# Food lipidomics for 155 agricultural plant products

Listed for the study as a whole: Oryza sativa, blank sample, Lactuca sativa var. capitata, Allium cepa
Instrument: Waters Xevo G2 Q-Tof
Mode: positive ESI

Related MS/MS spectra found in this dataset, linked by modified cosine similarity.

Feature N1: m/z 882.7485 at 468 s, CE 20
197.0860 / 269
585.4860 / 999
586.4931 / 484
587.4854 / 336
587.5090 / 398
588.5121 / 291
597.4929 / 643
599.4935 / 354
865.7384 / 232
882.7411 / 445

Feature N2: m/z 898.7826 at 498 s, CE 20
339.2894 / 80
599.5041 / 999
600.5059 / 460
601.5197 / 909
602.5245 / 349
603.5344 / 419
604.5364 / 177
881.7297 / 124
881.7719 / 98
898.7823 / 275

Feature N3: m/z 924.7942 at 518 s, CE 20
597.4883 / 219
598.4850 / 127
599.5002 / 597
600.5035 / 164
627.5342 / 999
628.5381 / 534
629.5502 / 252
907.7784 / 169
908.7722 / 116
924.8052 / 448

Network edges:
N2 to N3: +26.0116, +C2H2
N1 to N3: +42.0457, +C3H6

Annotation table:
N2: [M+NH4]+ of TG 54:5, C57H100O6 (rule-based lipid annotation).
N3: Fragments: 907.7784 C59H103O6+, 629.5502 C41H73O4+, 627.5342 C41H71O4+, 599.5002 C39H67O4+, 598.4850 C38H64NO4+, 597.4883 C39H65O4+. C59H106NO6+; most likely C59H102O6 as [M+NH4]+. No structure assigned.
N1: Ion formula C56H100NO6+; adduct and structure open.
